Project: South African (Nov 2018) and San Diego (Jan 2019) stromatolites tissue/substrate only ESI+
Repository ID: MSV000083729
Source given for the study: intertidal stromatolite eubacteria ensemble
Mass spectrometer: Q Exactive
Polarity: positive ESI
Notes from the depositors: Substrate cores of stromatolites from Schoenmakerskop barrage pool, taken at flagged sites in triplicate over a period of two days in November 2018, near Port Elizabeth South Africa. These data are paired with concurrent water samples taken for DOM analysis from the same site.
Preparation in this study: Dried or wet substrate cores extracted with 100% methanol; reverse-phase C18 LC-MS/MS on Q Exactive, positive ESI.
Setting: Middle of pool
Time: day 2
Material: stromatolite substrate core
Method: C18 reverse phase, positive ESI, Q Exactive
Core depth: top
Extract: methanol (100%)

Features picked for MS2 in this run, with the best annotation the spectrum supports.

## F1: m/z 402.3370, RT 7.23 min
121.0647 [100] <C8H9O+>
138.0913 [26] <C8H12NO+>
402.3369 [21] <C26H44NO2+ (precursor)>
ID: C26H44NO2+; most likely C26H43NO2 as [M+H]+. No structure assigned. Class: Phenols.

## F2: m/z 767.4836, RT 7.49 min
107.0855 [5] <C8H11+>
119.0854 [8] <C9H11+>
133.1012 [6] <C10H13+>
145.1011 [7] <C11H13+>
201.0732 [100] <C7H14NaO5+>
589.4015 [23] <C40H54NaO2+>
767.4834 [16] <C47H68NaO7+ (precursor)>
ID: C47H68NaO7+; most likely C47H68O7 as [M+Na]+. No structure assigned. Class: Prenol lipids.

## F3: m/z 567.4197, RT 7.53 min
81.0701 [28] <C6H9+>
91.0543 [21] <C7H7+>
93.0699 [51] <C7H9+>
95.0857 [28] <C7H11+>
105.0699 [39] <C8H9+>
107.0856 [53] <C8H11+>
109.1011 [23] <C8H13+>
119.0856 [100] <C9H11+>
121.1012 [38] <C9H13+>
131.0857 [27] <C10H11+>
133.1012 [63] <C10H13+>
135.1169 [28] <C10H15+>
143.0855 [24] <C11H11+>
145.1012 [83] <C11H13+>
157.1013 [46] <C12H13+>
159.1169 [45] <C12H15+>
169.1012 [25] <C13H13+>
171.1169 [29] <C13H15+>
173.1325 [28] <C13H17+>
175.1483 [27] <C13H19+>
183.1169 [23] <C14H15+>
197.1325 [26] <C15H17+>
ID: Ion formula C40H55O2+; adduct and structure open. Class: Prenol lipids.

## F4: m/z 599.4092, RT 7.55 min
93.0699 [18] <C7H9+>
95.0856 [15] <C7H11+>
105.0699 [23] <C8H9+>
107.0855 [43] <C8H11+>
109.1012 [36] <C8H13+>
119.0855 [67] <C9H11+>
121.1011 [19] <C9H13+>
131.0856 [16] <C10H11+>
133.1010 [29] <C10H13+>
135.0804 [19] <C9H11O+>
135.1171 [17] <C10H15+>
143.0855 [14] <C11H11+>
145.1010 [32] <C11H13+>
147.1167 [100] <C11H15+>
157.1013 [25] <C12H13+>
159.1168 [22] <C12H15+>
171.1169 [21] <C13H15+>
173.1324 [36] <C13H17+>
185.1324 [15] <C14H17+>
197.1325 [18] <C15H17+>
209.1321 [12] <C16H17+>
211.1482 [11] <C16H19+>
ID: Ion formula C40H55O4+; adduct and structure open. Class: Prenol lipids.

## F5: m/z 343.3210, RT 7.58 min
75.0444 [35] <C3H7O2+>
81.0701 [5] <C6H9+>
83.0857 [61] <C6H11+>
85.1013 [22] <C6H13+>
93.0547 [33] <C3H9O3+>
95.0855 [4] <C7H11+>
97.0651 [5] <C6H9O+>
97.1012 [100] <C7H13+>
111.1169 [46] <C8H15+>
125.1324 [11] <C9H17+>
ID: [M+H]+ of MG O-18:1, C21H42O3.

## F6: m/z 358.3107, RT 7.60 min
83.0858 [4] <C6H11+>
105.0699 [100] <C8H9+>
122.0964 [62] <C8H12N+>
148.0758 [5] <C9H10NO+>
358.3104 [66] <C24H40NO+ (precursor)>
ID: C24H40NO+; most likely C24H39NO as [M+H]+. No structure assigned.

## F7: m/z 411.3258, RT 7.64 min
83.0856 [8] <C6H11+>
107.0855 [6] <C8H11+>
173.0961 [71] <C12H13O+>
175.1119 [27] <C12H15O+>
191.1065 [100] <C12H15O2+>
213.1273 [9] <C15H17O+>
215.1424 [10] <C15H19O+>
323.2371 [5] <C23H31O+ (C5H12O lost)>
393.3149 [40] <C28H41O+ (H2O lost)>
411.3255 [43] <C28H43O2+ (precursor)>
ID: Ion formula C28H43O2+; adduct and structure open. Class: Steroids and steroid derivatives.

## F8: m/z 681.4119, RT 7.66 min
109.1015 [6] <C8H13+>
344.0244 [5]
416.6906 [5]
467.2866 [6]
527.3127 [15] <C33H44NaO4+>
603.3798 [12] <C40H52NaO3+ (C2H6O3 lost)>
621.3964 [7]
681.4157 [100] <C42H58NaO6+ (precursor)>
ID: C42H58NaO6+; most likely C42H58O6 as [M+Na]+. No structure assigned. Class: Prenol lipids.
Chance of each structure for C42H58O6 [M+Na]+: Fucoxanthin, CC(=O)OC1CC(C)(C)C(=C=CC(C)=CC=CC(C)=CC=CC=C(C)C=CC=C(C)C(=O)CC23OC2(C)CC(O)CC3(C)C)C(C)(O)C1 0.30; none of these 0.70

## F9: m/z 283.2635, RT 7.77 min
81.0701 [76] <C6H9+>
83.0856 [90] <C6H11+>
85.1014 [62] <C6H13+>
93.0700 [50] <C7H9+>
95.0855 [93] <C7H11+>
97.0649 [48] <C6H9O+>
97.1013 [97] <C7H13+>
107.0855 [60] <C8H11+>
109.1012 [44] <C8H13+>
111.0801 [28] <C7H11O+>
111.1169 [42] <C8H15+>
121.1012 [75] <C9H13+>
125.0959 [45] <C8H13O+>
135.1168 [100] <C10H15+>
139.1121 [36] <C9H15O+>
149.1325 [72] <C11H17+>
153.1272 [41] <C10H17O+>
163.1481 [43]
177.1634 [35]
191.1793 [23]
247.2418 [74] <C18H31+ (2 H2O lost)>
265.2520 [39] <C18H33O+ (H2O lost)>
ID: Ion formula C18H35O2+; adduct and structure open.

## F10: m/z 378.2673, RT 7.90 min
89.0055 [7] <C3H5OS+>
115.0212 [27] <C5H7OS+>
143.0162 [100] <C6H7O2S+>
175.0424 [20] <C7H11O3S+>
193.0530 [6] <C7H13O4S+>
329.2157 [6] <C18H33O3S+ (CH7NO lost)>
ID: Ion formula C19H40NO4S+; adduct and structure open. Class: Carboxylic acids and derivatives.

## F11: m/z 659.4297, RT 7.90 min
93.0700 [7] <C7H9+>
105.0699 [7] <C8H9+>
107.0857 [10] <C8H11+>
109.1012 [100] <C8H13+>
119.0853 [11] <C9H11+>
121.1008 [6] <C9H13+>
131.0856 [8] <C10H11+>
133.1014 [10] <C10H13+>
135.0804 [8] <C9H11O+>
145.1012 [7] <C11H13+>
147.0804 [9] <C10H11O+>
149.0963 [7] <C10H13O+>
157.1013 [10] <C12H13+>
159.0804 [6] <C11H11O+>
169.1012 [7] <C13H13+>
171.1169 [7] <C13H15+>
183.1172 [6] <C14H15+>
199.1473 [6] <C15H19+>
209.1342 [7]
213.1267 [8] <C15H17O+>
221.1328 [7] <C17H17+>
534.5218 [22]
ID: Level 3: C42H58O6 | [M+H]+ | Fucoxanthin or isomer | CC(=O)OC1CC(C)(C)C(=C=CC(C)=CC=CC(C)=CC=CC=C(C)C=CC=C(C)C(=O)CC23OC2(C)CC(O)CC3(C)C)C(C)(O)C1. Compound class: Lipids and lipid-like molecules > Prenol lipids.

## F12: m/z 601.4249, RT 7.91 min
81.0700 [7] <C6H9+>
93.0699 [12] <C7H9+>
95.0856 [12] <C7H11+>
105.0700 [14] <C8H9+>
107.0856 [14] <C8H11+>
109.1011 [8] <C8H13+>
119.0855 [25] <C9H11+>
121.1014 [15] <C9H13+>
123.0805 [7] <C8H11O+>
131.0855 [9] <C10H11+>
133.1012 [14] <C10H13+>
137.0961 [7] <C9H13O+>
145.1013 [19] <C11H13+>
147.0803 [18] <C10H11O+>
151.0751 [11] <C9H11O2+>
157.1014 [13] <C12H13+>
159.1167 [15] <C12H15+>
163.1119 [8] <C11H15O+>
165.0911 [59] <C10H13O2+>
171.1167 [10] <C13H15+>
203.1430 [24] <C14H19O+>
221.1537 [100] <C14H21O2+>
ID: Ion formula C40H57O4+; adduct and structure open.

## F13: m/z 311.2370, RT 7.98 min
81.0701 [33] <C6H9+>
93.0700 [100] <C7H9+>
95.0492 [63] <C6H7O+>
95.0857 [71] <C7H11+>
97.0649 [37] <C6H9O+>
105.0700 [55] <C8H9+>
107.0856 [52] <C8H11+>
109.1012 [41] <C8H13+>
119.0856 [67] <C9H11+>
121.0645 [16] <C8H9O+>
121.1012 [66] <C9H13+>
123.0806 [20] <C8H11O+>
123.1169 [22] <C9H15+>
131.0855 [20] <C10H11+>
133.1013 [46] <C10H13+>
135.1168 [18] <C10H15+>
145.1012 [41] <C11H13+>
147.1168 [30] <C11H15+>
157.1011 [29] <C12H13+>
159.1168 [63] <C12H15+>
177.1636 [23] <C13H21+>
189.1639 [18] <C14H21+>
ID: Ion formula C22H31O+; adduct and structure open.

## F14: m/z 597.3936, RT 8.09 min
95.0855 [10] <C7H11+>
105.0696 [12] <C8H9+>
107.0856 [27] <C8H11+>
109.1011 [21] <C8H13+>
119.0855 [49] <C9H11+>
121.1012 [13] <C9H13+>
131.0858 [10] <C10H11+>
133.0650 [26] <C9H9O+>
133.1011 [15] <C10H13+>
135.0804 [20] <C9H11O+>
135.1164 [11] <C10H15+>
145.1012 [20] <C11H13+>
147.1168 [100] <C11H15+>
157.1013 [20] <C12H13+>
159.1167 [19] <C12H15+>
171.1167 [17] <C13H15+>
173.1324 [42] <C13H17+>
183.1167 [13] <C14H15+>
185.1324 [14] <C14H17+>
197.1320 [11] <C15H17+>
203.1439 [12] <C14H19O+>
209.1325 [9] <C16H17+>
ID: Ion formula C40H53O4+; adduct and structure open.

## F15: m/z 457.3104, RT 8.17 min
91.0544 [11] <C7H7+>
93.0699 [19] <C7H9+>
95.0493 [17] <C6H7O+>
95.0856 [15] <C7H11+>
105.0701 [24] <C8H9+>
107.0856 [13] <C8H11+>
119.0854 [34] <C9H11+>
131.0855 [14] <C10H11+>
133.0649 [100] <C9H9O+>
133.1006 [21] <C10H13+>
143.0856 [17] <C11H11+>
145.1012 [26] <C11H13+>
147.1169 [17] <C11H15+>
157.1009 [36] <C12H13+>
159.1170 [10] <C12H15+>
161.0962 [19] <C11H13O+>
169.1015 [11] <C13H13+>
171.1175 [15] <C13H15+>
183.1167 [14] <C14H15+>
185.1327 [11] <C14H17+>
203.1431 [31] <C14H19O+>
209.1325 [13] <C16H17+>
ID: Ion formula C32H41O2+; adduct and structure open.

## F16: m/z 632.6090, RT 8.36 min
83.0856 [1] <C6H11+>
95.0854 [1] <C7H11+>
121.1014 [2] <C9H13+>
126.1277 [9] <C8H16N+>
135.1166 [1] <C10H15+>
308.2947 [32] <C20H38NO+>
325.3216 [2] <C20H41N2O+>
379.3684 [14] <C24H47N2O+>
632.6088 [100] <C40H78N3O2+ (precursor)>
ID: Ion formula C40H78N3O2+; adduct and structure open.

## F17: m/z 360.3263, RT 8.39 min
105.0699 [100] <C8H9+>
122.0964 [71] <C8H12N+>
360.3261 [71] <C24H42NO+ (precursor)>
ID: C24H42NO+; most likely C24H41NO as [M+H]+. No structure assigned.
Chance of each structure for C24H41NO [M+H]+: C16 0 N-Acyl 2-phenylethylamine, CCCCCCCCCCCCCCCC(=O)NCCc1ccccc1 0.30; none of these 0.70

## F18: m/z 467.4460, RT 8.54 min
81.0700 [51] <C6H9+>
83.0855 [36] <C6H11+>
95.0854 [91] <C7H11+>
97.1011 [33] <C7H13+>
107.0854 [13] <C8H11+>
109.1012 [73] <C8H13+>
111.1166 [29] <C8H15+>
121.1011 [18] <C9H13+>
123.1167 [59] <C9H15+>
125.1323 [13] <C9H17+>
135.1166 [17] <C10H15+>
137.1325 [54] <C10H17+>
149.1327 [32] <C11H17+>
151.1481 [13] <C11H19+>
163.1481 [45] <C12H19+>
165.1639 [11] <C12H21+>
177.1636 [18] <C13H21+>
179.1793 [11] <C13H23+>
191.1793 [26] <C14H23+>
193.1947 [13] <C14H25+>
331.3359 [7]
413.4138 [100] <C30H53+ (3 H2O lost)>
ID: C30H59O3+; most likely C30H58O3 as [M+H]+. No structure assigned. Class: Prenol lipids.

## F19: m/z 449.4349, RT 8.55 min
81.0700 [54] <C6H9+>
83.0857 [32] <C6H11+>
95.0855 [100] <C7H11+>
97.1011 [25] <C7H13+>
107.0855 [15] <C8H11+>
109.1012 [80] <C8H13+>
111.1169 [29] <C8H15+>
121.1011 [20] <C9H13+>
123.1166 [51] <C9H15+>
125.1323 [14] <C9H17+>
135.1167 [16] <C10H15+>
137.1323 [49] <C10H17+>
149.1323 [33] <C11H17+>
151.1483 [13] <C11H19+>
163.1483 [31] <C12H19+>
165.1640 [11] <C12H21+>
177.1641 [15] <C13H21+>
179.1797 [7] <C13H23+>
191.1788 [25] <C14H23+>
193.1951 [7] <C14H25+>
357.3513 [7]
413.4127 [66] <C30H53+ (2 H2O lost)>
ID: Ion formula C30H57O2+; adduct and structure open.

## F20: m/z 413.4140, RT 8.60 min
79.0544 [5] <C6H7+>
81.0700 [35] <C6H9+>
83.0857 [24] <C6H11+>
93.0699 [11] <C7H9+>
95.0855 [55] <C7H11+>
97.1012 [18] <C7H13+>
107.0856 [23] <C8H11+>
109.1012 [50] <C8H13+>
111.1168 [15] <C8H15+>
119.0853 [5] <C9H11+>
121.1012 [34] <C9H13+>
123.1167 [29] <C9H15+>
125.1326 [7] <C9H17+>
135.1166 [23] <C10H15+>
137.1323 [14] <C10H17+>
149.1325 [43] <C11H17+>
151.1477 [5] <C11H19+>
163.1481 [60] <C12H19+>
177.1639 [33] <C13H21+>
191.1793 [24] <C14H23+>
357.3520 [5] <C26H45+ (C4H8 lost)>
413.4140 [100] <C30H53+ (precursor)>
ID: Ion formula C30H53+; adduct and structure open. Co-elutes with F18, which gives this ion as a fragment: possibly formed in the source.

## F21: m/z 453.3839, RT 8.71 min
144.0807 [100] <C10H10N+>
161.1074 [13] <C10H13N2+>
453.3847 [12] <C30H49N2O+ (precursor)>
ID: C30H48N2O, seen as [M+H]+: FA 20:1 amide of tryptamine. (N-acyl amide)

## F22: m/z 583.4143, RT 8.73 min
93.0699 [12] <C7H9+>
95.0854 [12] <C7H11+>
105.0698 [16] <C8H9+>
107.0856 [15] <C8H11+>
109.1013 [10] <C8H13+>
119.0855 [27] <C9H11+>
121.1012 [13] <C9H13+>
131.0855 [10] <C10H11+>
133.0648 [100] <C9H9O+>
133.1011 [17] <C10H13+>
139.1118 [8] <C9H15O+>
143.0851 [9] <C11H11+>
145.1011 [22] <C11H13+>
147.1168 [15] <C11H15+>
157.1011 [17] <C12H13+>
159.1171 [11] <C12H15+>
171.1165 [12] <C13H15+>
173.1326 [13] <C13H17+>
185.1325 [13] <C14H17+>
197.1325 [11] <C15H17+>
203.1431 [44] <C14H19O+>
209.1325 [10] <C16H17+>
ID: Ion formula C40H55O3+; adduct and structure open. Class: Prenol lipids.

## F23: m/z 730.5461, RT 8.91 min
81.0701 [5] <C6H9+>
95.0855 [9] <C7H11+>
97.1013 [4] <C7H13+>
109.1013 [5] <C8H13+>
121.1014 [4] <C9H13+>
184.0733 [4]
244.2266 [15] <C14H30NO2+>
292.3000 [31] <C20H38N+>
310.3105 [28] <C20H40NO+>
518.4952 [8] <C34H64NO2+>
536.5034 [100] <C34H66NO3+>
554.5136 [19] <C34H68NO4+>
ID: C40H76NO10+; most likely C40H75NO10 as [M+H]+. No structure assigned.
Chance of each structure for C40H75NO10 [M+H]+: CCCCCCC=CCCCCCCCCCC(O)C(COC1OC(C(=O)O)C(O)C(O)C1O)NC(=O)C(O)CCCCCCCCCCCC 0.45; none of these 0.55

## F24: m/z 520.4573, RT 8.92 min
81.0702 [5] <C6H9+>
83.0856 [58] <C6H11+>
85.1012 [31] <C6H13+>
97.1012 [100] <C7H13+>
111.1167 [56] <C8H15+>
113.1331 [4] <C8H17+>
125.1325 [34] <C9H17+>
139.1482 [7] <C10H19+>
353.3772 [18] <C24H49O+>
ID: C29H62NO6+; most likely C29H58O6 as [M+NH4]+. No structure assigned.

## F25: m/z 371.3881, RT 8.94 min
83.0856 [65] <C6H11+>
85.1011 [24] <C6H13+>
97.1012 [100] <C7H13+>
111.1168 [49] <C8H15+>
125.1323 [11] <C9H17+>
ID: C24H51O2+; most likely C24H50O2 as [M+H]+. No structure assigned. Class: Fatty Acyls.
Chance of each structure for C24H50O2 [M+H]+: tetracosane-1,14-diol, CCCCCCCCCCC(O)CCCCCCCCCCCCCO 0.12; tetracosane-1,15-diol, CCCCCCCCCC(O)CCCCCCCCCCCCCCO 0.09; tetracosane-1,12-diol, CCCCCCCCCCCCC(O)CCCCCCCCCCCO 0.08; 1,24-Tetracosanediol, OCCCCCCCCCCCCCCCCCCCCCCCCO 0.05; CCCCCCCCCCCC(O)CCCCCCCCCCCCO (in silico) 0.04; none of these 0.62
